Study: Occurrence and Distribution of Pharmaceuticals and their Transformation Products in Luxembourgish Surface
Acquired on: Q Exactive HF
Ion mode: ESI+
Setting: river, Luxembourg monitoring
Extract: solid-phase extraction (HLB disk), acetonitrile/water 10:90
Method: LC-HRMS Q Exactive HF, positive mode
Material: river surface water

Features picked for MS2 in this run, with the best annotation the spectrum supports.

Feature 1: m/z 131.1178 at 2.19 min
64.084/1
68.943/2
70.065/2 "C4H8N+ (C2H7NO lost)"
72.044/23 "C3H6NO+ (C3H9N lost)"
77.892/1
87.044/1
88.076/1 "C4H10NO+ (C2H5N lost)"
91.054/4
101.902/1
103.054/1
113.029/1
131.118/100 "C6H15N2O+ (precursor)"
Result: Ion formula C6H15N2O+; adduct and structure open. Estimated probability 1.00.
Possible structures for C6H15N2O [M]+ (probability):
- dimethylcarbamoyl(trimethyl)azanium, CN(C)C(=O)[N+](C)(C)C (13%)
- other (87%)

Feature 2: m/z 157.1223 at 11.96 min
55.054/13 "C4H7+"
58.065/18
59.069/17
69.070/56 "C5H9+ (C4H8O2 lost)"
79.054/10 "C6H7+ (C3H10O2 lost)"
83.049/44 "C5H7O+ (C4H10O lost)"
83.086/15 "C6H11+ (C3H6O2 lost)"
93.070/36 "C7H9+ (C2H8O2 lost)"
95.086/17 "C7H11+ (C2H6O2 lost)"
97.028/11
97.065/100 "C6H9O+ (C3H8O lost)"
97.101/44 "C7H13+ (C2H4O2 lost)"
99.044/10 "C5H7O2+ (C4H10 lost)"
111.080/60 "C7H11O+ (C2H6O lost)"
111.117/23 "C8H15+ (CH2O2 lost)"
121.101/13 "C9H13+ (2 H2O lost)"
125.060/15
129.070/19
139.075/75
139.112/35 "C9H15O+ (H2O lost)"
143.070/18
157.122/23 "C9H17O2+ (precursor)"
Result: Ion C9H17O2+, likely [M+H]+ of C9H16O2; structure open. Estimated probability 0.94.

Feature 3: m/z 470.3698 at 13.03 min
58.065/11 "C3H8N+"
71.909/5
106.009/6
122.081/12 "C4H12NO3+"
207.085/23
209.166/6 "C12H21N2O+"
322.249/12 "C18H32N3O2+"
347.148/5
435.164/8
435.332/88 "C24H43N4O3+ (H2O + NH3 lost)"
453.343/100 "C24H45N4O4+ (NH3 lost)"
Result: Ion C24H48N5O4+, likely [M+NH4]+ of C24H44N4O4; structure open. Estimated probability 0.91.
Possible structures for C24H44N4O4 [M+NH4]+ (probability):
- O=C1CCCCC(=O)NCCCCCCNC(=O)CCCCC(=O)NCCCCCCN1 (22%)
- O=C1CCCCCNC(=O)CCCCCNC(=O)CCCCCNC(=O)CCCCCN1 (11%)
- other (67%)

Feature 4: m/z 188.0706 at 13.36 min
91.054/2
98.984/2
117.057/3
132.081/28 "C9H10N+ (C2O2 lost)"
156.102/1
160.076/71 "C10H10NO+ (CO lost)"
188.071/100 "C11H10NO2+ (precursor)"
Result: Ion formula C11H10NO2+; adduct and structure open. Estimated probability 1.00.

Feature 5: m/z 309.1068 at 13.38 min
141.089/1
146.982/35 "C2H5NaO4P+"
164.992/4 "C2H7NaO5P+"
191.008/25 "C4H9NaO5P+"
203.044/1
203.107/2
209.019/46 "C4H11NaO6P+"
217.123/2
221.117/1
227.107/1
231.102/2
245.117/3
247.070/21 "C8H17NaO5P+ (C2H6O2 lost)"
247.133/1
249.112/2
263.128/4
265.081/17 "C8H19NaO6P+ (C2H4O lost)"
273.112/2
273.148/1
291.121/4
291.159/1
309.107/100 "C10H23NaO7P+ (precursor)"
Result: Ion C10H23NaO7P+, likely [M+Na]+ of C10H23O7P; structure open. Estimated probability 0.95.

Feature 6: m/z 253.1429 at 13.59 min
98.984/23
111.081/21 "C7H11O+"
123.080/17 "C8H11O+"
147.117/17 "C11H15+"
151.075/23 "C9H11O2+"
161.096/19 "C11H13O+ (C3H8O3 lost)"
165.091/18 "C10H13O2+ (C4H8O2 lost)"
169.123/25 "C10H17O2+ (C4H4O2 lost)"
175.112/16 "C12H15O+ (C2H6O3 lost)"
179.107/15 "C11H15O2+ (C3H6O2 lost)"
189.091/17 "C12H13O2+ (C2H8O2 lost)"
189.127/23 "C13H17O+ (CH2O2 + H2O lost)"
193.086/21 "C11H13O3+ (C3H8O lost)"
193.122/40 "C12H17O2+ (C2H4O2 lost)"
195.102/58 "C11H15O3+ (C3H6O lost)"
207.101/35 "C12H15O3+ (C2H6O lost)"
207.138/20 "C13H19O2+ (CH2O2 lost)"
211.132/16 "C12H19O3+ (C2H2O lost)"
217.122/27 "C14H17O2+ (2 H2O lost)"
235.096/30
235.133/70 "C14H19O3+ (H2O lost)"
253.143/100 "C14H21O4+ (precursor)"
Result: Ion formula C14H21O4+; adduct and structure open. Estimated probability 1.00.

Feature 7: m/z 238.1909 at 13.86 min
69.070/9 "C5H9+"
84.056/12 "C3H6N3+"
102.066/39 "C3H8N3O+"
152.118/9 "C8H14N3+ (C5H10O lost)"
170.129/63 "C8H16N3O+ (C5H8 lost)"
238.191/100 "C13H24N3O+ (precursor)"
Result: Ion C13H24N3O+, likely [M+H]+ of C13H23N3O; structure open. Estimated probability 0.95.

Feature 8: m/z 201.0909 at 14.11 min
123.117/1
129.070/1 "C10H9+ (C3H4O2 lost)"
131.085/1 "C10H11+ (C3H2O2 lost)"
141.091/1
145.065/1 "C10H9O+ (C3H4O lost)"
145.101/4 "C11H13+ (C2O2 lost)"
155.085/3 "C12H11+ (CH2O2 lost)"
157.065/1 "C11H9O+ (C2H4O lost)"
157.101/1 "C12H13+ (CO2 lost)"
158.073/1
159.081/3 "C11H11O+ (C2H2O lost)"
159.117/2
168.057/1
173.060/3 "C11H9O2+ (C2H4 lost)"
173.096/13 "C12H13O+ (CO lost)"
173.132/2
183.081/8 "C13H11O+ (H2O lost)"
183.117/1
184.016/1
186.068/5 "C12H10O2+•"
186.104/1
201.091/100 "C13H13O2+ (precursor)"
Result: Ion formula C13H13O2+; adduct and structure open. Estimated probability 1.00.

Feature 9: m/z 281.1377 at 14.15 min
83.086/22 "C6H11+"
107.086/18 "C8H11+"
137.096/14 "C9H13O+"
153.091/15 "C9H13O2+"
161.096/19 "C11H13O+"
175.112/26 "C12H15O+"
177.091/14 "C11H13O2+"
179.070/16 "C10H11O3+"
179.107/14 "C11H15O2+"
189.127/14 "C13H17O+ (C2H4O4 lost)"
193.122/20 "C12H17O2+ (C3H4O3 lost)"
197.081/21 "C10H13O4+ (C5H8O lost)"
203.107/21 "C13H15O2+ (C2H6O3 lost)"
207.102/15 "C12H15O3+ (C3H6O2 lost)"
217.085/16 "C13H13O3+ (C2H8O2 lost)"
217.122/54 "C14H17O2+ (CH2O2 + H2O lost)"
221.117/39 "C13H17O3+ (C2H4O2 lost)"
235.133/49 "C14H19O3+ (CH2O2 lost)"
245.117/30 "C15H17O3+ (2 H2O lost)"
263.128/70 "C15H19O4+ (H2O lost)"
263.164/18
281.137/100 "C15H21O5+ (precursor)"
Result: Ion C15H21O5+, likely [M+H]+ of C15H20O5; structure open. Estimated probability 0.84.

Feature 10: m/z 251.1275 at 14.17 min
59.049/78 "C3H7O+"
98.984/24
123.081/15 "C8H11O+"
137.096/11 "C9H13O+"
149.096/14 "C10H13O+"
151.075/17 "C9H11O2+"
159.117/12 "C12H15+ (C2H4O4 lost)"
163.112/22 "C11H15O+ (C3H4O3 lost)"
173.096/17 "C12H13O+ (C2H6O3 lost)"
177.091/20 "C11H13O2+ (C3H6O2 lost)"
177.127/19 "C12H17O+ (C2H2O3 lost)"
187.112/26 "C13H15O+ (CH2O2 + H2O lost)"
191.070/12 "C11H11O3+ (C3H8O lost)"
191.107/28 "C12H15O2+ (C2H4O2 lost)"
205.086/16 "C12H13O3+ (C2H6O lost)"
205.122/68 "C13H17O2+ (CH2O2 lost)"
215.107/16 "C14H15O2+ (2 H2O lost)"
219.065/15
233.081/14
233.117/63 "C14H17O3+ (H2O lost)"
233.153/21
251.127/100 "C14H19O4+ (precursor)"
Result: Ion C14H19O4+, likely [M+H]+ of C14H18O4; structure open. Estimated probability 0.81.

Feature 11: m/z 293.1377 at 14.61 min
123.044/17 "C7H7O2+"
123.080/9 "C8H11O+"
139.039/13 "C7H7O3+"
153.091/8 "C9H13O2+"
154.099/19
159.117/10 "C12H15+"
187.112/14 "C13H15O+"
191.106/9 "C12H15O2+"
201.127/14 "C14H17O+ (C2H4O4 lost)"
205.122/13 "C13H17O2+ (C3H4O3 lost)"
215.107/12 "C14H15O2+ (C2H6O3 lost)"
219.102/9 "C13H15O3+ (C3H6O2 lost)"
219.138/11 "C14H19O2+ (C2H2O3 lost)"
229.122/23 "C15H17O2+ (CH2O2 + H2O lost)"
233.117/24 "C14H17O3+ (C2H4O2 lost)"
233.154/10
247.133/34 "C15H19O3+ (CH2O2 lost)"
247.169/9
257.117/14 "C16H17O3+ (2 H2O lost)"
275.127/36 "C16H19O4+ (H2O lost)"
275.164/15
293.137/100 "C16H21O5+ (precursor)"
Result: Ion formula C16H21O5+; adduct and structure open. Estimated probability 0.93.

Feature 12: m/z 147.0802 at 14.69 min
89.112/2
91.054/19 "C7H7+ (C3H4O lost)"
105.070/15 "C8H9+ (C2H2O lost)"
117.070/3 "C9H9+ (CH2O lost)"
119.049/4 "C8H7O+ (C2H4 lost)"
119.086/53 "C9H11+ (CO lost)"
129.070/3 "C10H9+ (H2O lost)"
147.081/100 "C10H11O+ (precursor)"
Result: Ion formula C10H11O+; adduct and structure open. Estimated probability 1.00.

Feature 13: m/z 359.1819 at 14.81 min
55.054/66 "C4H7+"
57.070/46 "C4H9+"
71.049/33 "C4H7O+"
73.065/22 "C4H9O+"
81.070/23 "C6H9+"
83.086/28 "C6H11+"
98.984/61 "H4O4P+"
101.096/36 "C6H13O+"
117.091/13 "C6H13O2+"
125.000/29 "C2H6O4P+"
143.010/100 "C2H8O5P+"
169.026/14 "C4H10O5P+"
187.037/88 "C4H12O6P+"
199.073/14 "C6H16O5P+"
241.083/20 "C8H18O6P+"
243.099/29 "C8H20O6P+"
287.146/11
313.143/13
313.179/11
341.137/21
341.173/24 "C14H30O7P+ (H2O lost)"
359.183/71 "C14H32O8P+ (precursor)"
Result: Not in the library, but it fragments like a known compound (CCCCOCCOP(=O)(OCCOCCCC)OCCOCCC(C)O) offset by -56.0626 = -C4H8. That gives C14H31O8P ([M+H]+). The link is tentative.

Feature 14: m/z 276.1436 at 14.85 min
69.034/100 "C4H5O+"
87.044/9 "C4H7O2+"
116.071/4
134.071/17
155.070/39 "C8H11O3+"
173.081/7 "C8H13O4+"
230.117/5
241.107/2
258.112/3
258.206/2
259.118/7 "C12H19O6+ (NH3 lost)"
Result: Ion C12H22NO6+, likely [M+NH4]+ of C12H18O6; structure open. Estimated probability 0.96.
Possible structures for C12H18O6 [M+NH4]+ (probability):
- 3,8,12-trimethyl-1,5,9-trioxacyclododecane-2,6,10-trione, CC1CC(=O)OCC(C)C(=O)OC(C)CC(=O)O1 (10%)
- C=C(C)C(=O)OCC(O)C(O)COC(=O)C(=C)C (8%)
- 4,8,12-trimethyl-1,5,9-trioxacyclododecane-2,6,10-trione, CC1CC(=O)OC(C)CC(=O)OC(C)CC(=O)O1 (8%)
- CC=CC(=O)OCC(O)C(O)COC(=O)C=CC (7%)
- 3-[3-[(Z)-but-2-enoyl]oxybutanoyloxy]butanoic acid, CC=CC(=O)OC(C)CC(=O)OC(C)CC(=O)O (5%)
- other (62%)

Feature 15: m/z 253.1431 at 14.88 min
81.070/18 "C6H9+"
98.984/23
107.086/28 "C8H11+"
121.101/22 "C9H13+"
125.096/46 "C8H13O+"
137.060/19 "C8H9O2+"
137.096/18 "C9H13O+"
147.117/22 "C11H15+"
151.075/21 "C9H11O2+"
161.096/19 "C11H13O+ (C3H8O3 lost)"
175.112/29 "C12H15O+ (C2H6O3 lost)"
189.128/46 "C13H17O+ (CH2O2 + H2O lost)"
193.123/53 "C12H17O2+ (C2H4O2 lost)"
195.102/39 "C11H15O3+ (C3H6O lost)"
207.102/26 "C12H15O3+ (C2H6O lost)"
207.138/55 "C13H19O2+ (CH2O2 lost)"
210.092/35
211.112/24
217.122/51 "C14H17O2+ (2 H2O lost)"
235.133/100 "C14H19O3+ (H2O lost)"
235.169/29
253.143/77 "C14H21O4+ (precursor)"
Result: Ion formula C14H21O4+; adduct and structure open. This ion alone may not settle the call. Estimated probability 0.96.

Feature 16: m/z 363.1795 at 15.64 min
69.034/9 "C4H5O+"
107.086/9 "C8H11+"
109.101/7 "C8H13+"
119.086/7 "C9H11+"
121.101/7 "C9H13+"
135.081/9 "C9H11O+"
149.096/7 "C10H13O+"
177.091/7 "C11H13O2+"
187.112/7 "C13H15O+"
243.137/7 "C16H19O2+"
257.153/8 "C17H21O2+"
271.169/7 "C18H23O2+ (C2H4O4 lost)"
281.154/8 "C19H21O2+ (CH6O4 lost)"
285.149/8 "C18H21O3+ (C2H6O3 lost)"
299.164/22 "C19H23O3+ (CH2O2 + H2O lost)"
301.178/8
303.158/14
317.174/21 "C19H25O4+ (CH2O2 lost)"
327.159/14 "C20H23O4+ (2 H2O lost)"
345.131/9
345.169/33 "C20H25O5+ (H2O lost)"
363.178/100 "C20H27O6+ (precursor)"
Result: Ion C20H27O6+, likely [M+H]+ of C20H26O6; structure open. Estimated probability 0.84.

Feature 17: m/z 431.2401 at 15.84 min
55.054/33 "C4H7+"
57.070/16 "C4H9+"
71.049/16 "C4H7O+"
73.065/15 "C4H9O+"
81.070/16 "C6H9+"
83.086/16 "C6H11+"
98.984/19 "H4O4P+"
99.080/10 "C6H11O+"
101.096/30 "C6H13O+"
125.000/12 "C2H6O4P+"
143.010/100 "C2H8O5P+"
169.026/10 "C4H10O5P+"
187.037/37 "C4H12O6P+"
197.057/22 "C6H14O5P+"
199.073/20 "C6H16O5P+"
241.083/30 "C8H18O6P+"
243.099/47 "C8H20O6P+"
297.146/21 "C12H26O6P+"
341.172/10 "C14H30O7P+ (C4H10O2 lost)"
413.194/16
413.230/10 "C18H38O8P+ (H2O lost)"
431.240/40 "C18H40O9P+ (precursor)"
Result: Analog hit: a known compound | CCCCOCCOP(=O)(OCCOCCCC)OCCOCCC(C)O | [M+H]+ | delta +15.9949 | +O. Formula C18H39O9P, [M+H]+. Treat the relationship as a lead only.

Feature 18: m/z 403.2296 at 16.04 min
109.102/1
133.101/1
325.180/1
331.209/43 "C15H32NaO6+ (C3H4O2 lost)"
339.159/1
339.195/1
343.191/1
357.169/1
357.207/2
359.182/1
385.164/3
385.200/2
385.237/1
403.231/100 "C18H36NaO8+ (precursor)"
Result: Ion C18H36NaO8+, likely [M+Na]+ of C18H36O8; structure open. Estimated probability 0.92.
Possible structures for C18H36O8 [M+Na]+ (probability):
- CCC(C)COCCOCCOCCOCCOCCOCCC(=O)O (27%)
- CCCCCOCCOCCOCCOCCOCCOCCC(=O)O (22%)
- CC(O)COC(C)COC(C)COC(C)COC(C)COCCC(=O)O (5%)
- other (46%)

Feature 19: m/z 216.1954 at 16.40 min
57.070/13 "C4H9+"
69.070/16 "C5H9+"
71.049/11 "C4H7O+"
71.086/10 "C5H11+"
81.070/32 "C6H9+"
83.086/38 "C6H11+"
93.070/9 "C7H9+"
95.086/11 "C7H11+"
97.065/16 "C6H9O+"
97.101/34 "C7H13+"
107.086/23 "C8H11+"
111.080/23 "C7H11O+"
121.101/16 "C9H13+ (C3H13NO2 lost)"
125.096/16
142.996/23
160.023/13
163.148/100 "C12H19+ (2 H2O + NH3 lost)"
174.054/79
181.159/43 "C12H21O+ (H2O + NH3 lost)"
188.107/10
198.185/16 "C12H24NO+ (H2O lost)"
199.044/9
Result: Ion formula C12H26NO2+; adduct and structure open. Estimated probability 1.00.
Possible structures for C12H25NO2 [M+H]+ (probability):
- 12-hydroxydodecanamide, NC(=O)CCCCCCCCCCCO (14%)
- 3-hydroxydodecanamide, CCCCCCCCCC(O)CC(N)=O (7%)
- other (79%)

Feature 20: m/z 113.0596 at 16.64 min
53.002/2
57.034/3 "C3H5O+ (C3H4O lost)"
67.054/4 "C5H7+ (CH2O2 lost)"
69.034/68 "C4H5O+ (C2H4O lost)"
70.037/4
71.049/5 "C4H7O+ (C2H2O lost)"
85.065/2
95.049/5 "C6H7O+ (H2O lost)"
113.060/100 "C6H9O2+ (precursor)"
Result: Ion formula C6H9O2+; adduct and structure open. Estimated probability 1.00.

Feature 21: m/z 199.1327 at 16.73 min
57.070/8 "C4H9+"
74.096/42
81.070/8 "C6H9+"
93.070/9 "C7H9+"
95.086/13 "C7H11+"
100.076/11
107.086/13 "C8H11+ (C3H8O3 lost)"
111.044/100 "C6H7O2+ (C5H12O lost)"
121.101/8 "C9H13+ (C2H6O3 lost)"
125.060/18 "C7H9O2+ (C4H10O lost)"
135.080/11 "C9H11O+ (C2H8O2 lost)"
135.117/29 "C10H15+ (CH2O2 + H2O lost)"
139.075/8 "C8H11O2+ (C3H8O lost)"
143.086/13
145.101/21 "C11H13+ (3 H2O lost)"
152.969/8
153.127/11 "C10H17O+ (CH2O2 lost)"
157.101/21
163.112/36 "C11H15O+ (2 H2O lost)"
171.117/19
181.101/7
181.122/72 "C11H17O2+ (H2O lost)"
Result: Ion C11H19O3+, likely [M+H]+ of C11H18O3; structure open. Estimated probability 0.94.

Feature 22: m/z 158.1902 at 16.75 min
57.070/59 "C4H9+"
58.065/4 "C3H8N+"
59.920/2
61.069/2
71.086/32 "C5H11+ (C5H13N lost)"
84.960/13
85.101/37 "C6H13+ (C4H11N lost)"
95.049/11
102.091/21
105.045/3
112.076/2
126.091/2
128.071/7
141.000/11
143.080/3
143.086/4
158.190/100 "C10H24N+ (precursor)"
Result: Ion formula C10H24N+; adduct and structure open. Estimated probability 1.00.

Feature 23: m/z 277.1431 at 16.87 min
93.070/10 "C7H9+"
95.086/7 "C7H11+"
109.065/7 "C7H9O+"
139.075/8
151.075/9 "C9H11O2+"
165.091/23
177.091/8 "C11H13O2+"
189.091/17 "C12H13O2+ (C4H8O2 lost)"
189.128/14 "C13H17O+ (C3H4O3 lost)"
199.112/9
203.107/15 "C13H15O2+ (C3H6O2 lost)"
203.143/9 "C14H19O+ (C2H2O3 lost)"
213.127/13 "C15H17O+ (CH2O2 + H2O lost)"
215.107/20
217.122/27 "C14H17O2+ (C2H4O2 lost)"
217.159/7
231.138/100 "C15H19O2+ (CH2O2 lost)"
231.174/8
241.122/34 "C16H17O2+ (2 H2O lost)"
259.133/69 "C16H19O3+ (H2O lost)"
259.169/17
277.142/73 "C16H21O4+ (precursor)"
Result: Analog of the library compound (CC(C(=O)O)=C1CCC2(C)CCC(=O)C(C)C2C1=O); mass difference +12.0000, +C. Likely C16H20O4, observed as [M+H]+. The link is tentative.

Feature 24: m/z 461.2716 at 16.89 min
81.070/1
84.081/2
95.085/2
107.086/2
109.101/2 "C8H13+"
123.081/1
133.101/1
147.081/1
163.112/1
182.118/1
217.122/1
389.251/56 "C18H38NaO7+ (C3H4O2 lost)"
425.233/2
429.186/1
443.205/3
443.241/2
461.273/100 "C21H42NaO9+ (precursor)"
Result: Ion C21H42NaO9+, likely [M+Na]+ of C21H42O9; structure open. Estimated probability 0.92.
Possible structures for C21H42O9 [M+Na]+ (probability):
- CCCCCCOCCOCCOCCOCCOCCOCCOCCC(=O)O (45%)
- other (55%)

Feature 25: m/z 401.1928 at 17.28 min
55.054/34 "C4H7+"
57.070/79 "C4H9+"
59.049/8 "C3H7O+"
83.086/41 "C6H11+"
98.984/40 "H4O4P+"
101.096/100 "C6H13O+"
103.039/25 "C4H7O3+"
109.101/8 "C8H13+"
121.101/5 "C9H13+"
125.000/10 "C2H6O4P+"
143.011/28 "C2H8O5P+"
155.011/4 "C3H8O5P+"
159.117/4 "C12H15+"
199.073/84 "C6H16O5P+"
201.017/7 "C4H10O7P+"
206.994/16
299.163/5 "C12H28O6P+"
337.217/7
383.184/13 "C16H32O8P+ (H2O lost)"
383.221/14
383.257/6
401.193/56 "C16H34O9P+ (precursor)"
Result: Ion C16H34O9P+, likely [M+H]+ of C16H33O9P; structure open. Estimated probability 0.93.
Possible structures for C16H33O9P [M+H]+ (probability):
- CCCCOCCOP(=O)(OCCOCCCC)OCCOCC(=O)O (in silico) (19%)
- other (81%)
